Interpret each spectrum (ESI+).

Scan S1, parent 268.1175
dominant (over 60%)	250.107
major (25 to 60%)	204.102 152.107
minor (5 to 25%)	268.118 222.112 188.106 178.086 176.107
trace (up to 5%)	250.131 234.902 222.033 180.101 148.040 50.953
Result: Ion C13H18NO5+, likely [M+H]+ of C13H17NO5; structure open. (p = 0.89). Retention 33 s.
Peak assignments: 268.118: C13H18NO5+ (precursor); 250.107: C13H16NO4+ (H2O lost); 222.112: C12H16NO3+ (CH2O2 lost); 204.102: C12H14NO2+ (CH2O2 + H2O lost); 188.106: C12H14NO+ (CH4O4 lost); 178.086: C10H12NO2+ (C3H6O3 lost); 176.107: C11H14NO+ (C2H4O4 lost); 152.107: C9H14NO+ (C4H4O4 lost)

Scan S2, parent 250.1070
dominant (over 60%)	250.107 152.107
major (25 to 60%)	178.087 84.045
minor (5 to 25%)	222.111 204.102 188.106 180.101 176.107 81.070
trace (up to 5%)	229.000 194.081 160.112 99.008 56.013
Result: The ion is C13H16NO4+. (p = 0.99). Retention 33 s.
Peak assignments: 250.107: C13H16NO4+ (precursor); 204.102: C12H14NO2+ (CH2O2 lost); 194.081: C10H12NO3+ (C3H4O lost); 188.106: C12H14NO+ (CH2O3 lost); 180.101: C10H14NO2+ (C3H2O2 lost); 178.087: C10H12NO2+ (C3H4O2 lost); 176.107: C11H14NO+ (C2H2O3 lost); 152.107: C9H14NO+ (C4H2O3 lost); 99.008: C4H3O3+ (C9H13NO lost); 84.045: C4H6NO+ (C9H10O3 lost); 81.070: C6H9+ (C7H7NO4 lost); 56.013: C2H2NO+ (C11H14O3 lost)

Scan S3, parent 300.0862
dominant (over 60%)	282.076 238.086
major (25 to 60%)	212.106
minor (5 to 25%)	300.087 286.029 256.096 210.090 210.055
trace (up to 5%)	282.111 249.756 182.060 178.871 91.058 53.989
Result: Ion C16H14NO5+, likely [M+H]+ of C16H13NO5; structure open. (p = 0.90). Retention 40 s.
Peak assignments: 300.087: C16H14NO5+ (precursor); 282.076: C16H12NO4+ (H2O lost); 256.096: C15H14NO3+ (CO2 lost); 238.086: C15H12NO2+ (CH2O3 lost); 212.106: C14H14NO+ (C2O4 lost); 210.055: C13H8NO2+ (C3H6O3 lost)

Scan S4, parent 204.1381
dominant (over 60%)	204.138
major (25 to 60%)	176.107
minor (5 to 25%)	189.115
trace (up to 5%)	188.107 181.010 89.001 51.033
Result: The ion is C13H18NO+. (p = 0.99). Retention 41 s.
Peak assignments: 204.138: C13H18NO+ (precursor); 189.115: C12H15NO+•; 188.107: C12H14NO+ (CH4 lost); 176.107: C11H14NO+ (C2H4 lost)

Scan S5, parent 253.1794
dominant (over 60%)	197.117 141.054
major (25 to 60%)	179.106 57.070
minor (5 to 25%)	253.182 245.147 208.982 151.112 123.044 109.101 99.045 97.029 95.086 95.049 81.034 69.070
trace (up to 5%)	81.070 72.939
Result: Ion C15H25O3+, likely [M+H]+ of C15H24O3; structure open. (p = 0.94). Retention 43 s.
Peak assignments: 253.182: C15H25O3+ (precursor); 197.117: C11H17O3+ (C4H8 lost); 179.106: C11H15O2+ (C4H10O lost); 151.112: C10H15O+ (C5H10O2 lost); 141.054: C7H9O3+ (C8H16 lost); 123.044: C7H7O2+ (C8H18O lost); 109.101: C8H13+ (C7H12O3 lost); 99.045: C5H7O2+ (C10H18O lost); 97.029: C5H5O2+ (C10H20O lost); 95.086: C7H11+ (C8H14O3 lost); 95.049: C6H7O+ (C9H18O2 lost); 81.070: C6H9+ (C9H16O3 lost); 81.034: C5H5O+ (C10H20O2 lost); 69.070: C5H9+ (C10H16O3 lost); 57.070: C4H9+ (C11H16O3 lost)
Ranked candidates for C15H24O3 [M+H]+: 5,7-ditert-butyl-8-oxabicyclo[3.2.1]octane-3,6-dione, CC(C)(C)C1C(=O)C2(C(C)(C)C)CC(=O)CC1O2 0.09; CC(C)(C)CC(=O)C=CC=CC(=O)OC(C)(C)C (in silico) 0.04; not listed 0.87

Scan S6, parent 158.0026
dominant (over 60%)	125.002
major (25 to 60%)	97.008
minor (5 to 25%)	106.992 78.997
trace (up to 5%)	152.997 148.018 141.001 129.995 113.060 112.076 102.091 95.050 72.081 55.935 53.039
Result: No annotation. Retention 44 s.

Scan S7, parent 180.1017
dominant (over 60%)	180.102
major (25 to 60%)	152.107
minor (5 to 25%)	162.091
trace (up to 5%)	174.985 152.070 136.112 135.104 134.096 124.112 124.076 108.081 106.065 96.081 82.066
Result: The ion is C10H14NO2+. (p = 1.00). Retention 75 s.
Peak assignments: 180.102: C10H14NO2+ (precursor); 162.091: C10H12NO+ (H2O lost); 152.107: C9H14NO+ (CO lost); 136.112: C9H14N+ (CO2 lost); 134.096: C9H12N+ (CH2O2 lost); 124.112: C8H14N+ (C2O2 lost); 124.076: C7H10NO+ (C3H4O lost)

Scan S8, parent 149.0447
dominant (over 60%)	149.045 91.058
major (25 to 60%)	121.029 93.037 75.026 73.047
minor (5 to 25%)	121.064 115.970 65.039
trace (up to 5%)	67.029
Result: Unknown. Retention 82 s.

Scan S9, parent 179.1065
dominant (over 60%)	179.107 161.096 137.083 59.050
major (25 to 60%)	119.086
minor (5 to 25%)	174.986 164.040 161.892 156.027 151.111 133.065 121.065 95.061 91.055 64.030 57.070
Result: The ion is C11H15O2+. Possibly formed in the source. (p = 1.00). Retention 89 s.
Peak assignments: 179.107: C11H15O2+ (precursor); 161.096: C11H13O+ (H2O lost); 133.065: C9H9O+ (C2H6O lost); 121.065: C8H9O+ (C3H6O lost); 119.086: C9H11+ (C2H4O2 lost); 91.055: C7H7+ (C4H8O2 lost); 64.030: C5H4+•; 59.050: C3H7O+ (C8H8O lost); 57.070: C4H9+ (C7H6O2 lost)

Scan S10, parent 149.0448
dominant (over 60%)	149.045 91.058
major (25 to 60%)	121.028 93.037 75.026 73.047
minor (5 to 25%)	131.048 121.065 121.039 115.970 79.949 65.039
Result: Not annotated. Retention 92 s.

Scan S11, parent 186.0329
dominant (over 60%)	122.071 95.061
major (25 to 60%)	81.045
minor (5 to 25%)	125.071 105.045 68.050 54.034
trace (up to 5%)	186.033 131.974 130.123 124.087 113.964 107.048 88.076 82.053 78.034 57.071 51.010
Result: The ion is C6H8N3O2S+. (p = 1.00). Retention 98 s.
Peak assignments: 186.033: C6H8N3O2S+ (precursor); 122.071: C6H8N3+ (O2S lost); 105.045: C6H5N2+ (H3NO2S lost); 95.061: C5H7N2+ (CHNO2S lost); 81.045: C4H5N2+ (C2H3NO2S lost); 68.050: C4H6N+ (C2H2N2O2S lost); 54.034: C3H4N+ (C3H4N2O2S lost)

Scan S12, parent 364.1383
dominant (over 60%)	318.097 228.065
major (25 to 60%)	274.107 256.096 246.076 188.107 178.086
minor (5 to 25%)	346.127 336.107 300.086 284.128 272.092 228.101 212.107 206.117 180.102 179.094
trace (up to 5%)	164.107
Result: The ion is C18H22NO7+. (p = 0.99). Retention 104 s.
Peak assignments: 318.097: C16H16NO6+ (C2H6O lost); 300.086: C16H14NO5+ (C2H8O2 lost); 284.128: C17H18NO3+ (CH4O4 lost); 274.107: C15H16NO4+ (C3H6O3 lost); 272.092: C15H14NO4+ (C3H8O3 lost); 256.096: C15H14NO3+ (C3H8O4 lost); 246.076: C13H12NO4+ (C5H10O3 lost); 228.101: C14H14NO2+ (C4H8O5 lost); 228.065: C13H10NO3+ (C5H12O4 lost); 212.107: C14H14NO+ (C4H8O6 lost); 206.117: C12H16NO2+ (C6H6O5 lost); 188.107: C12H14NO+ (C6H8O6 lost); 180.102: C10H14NO2+ (C8H8O5 lost); 178.086: C10H12NO2+ (C8H10O5 lost); 164.107: C10H14NO+

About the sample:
Acquired on: Q Exactive HF
Study design: Three plant-growth-promoting Pseudomonas strains and their Tn5 mutants were extracted with dichloromethane and profiled by LC-MS/MS. The design compares mutants with wild types to identify metabolites controlled by the GacS/GacA two-component system.
Preparation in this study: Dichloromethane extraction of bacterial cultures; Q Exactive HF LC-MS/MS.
This injection: run type: pooled QC
Title: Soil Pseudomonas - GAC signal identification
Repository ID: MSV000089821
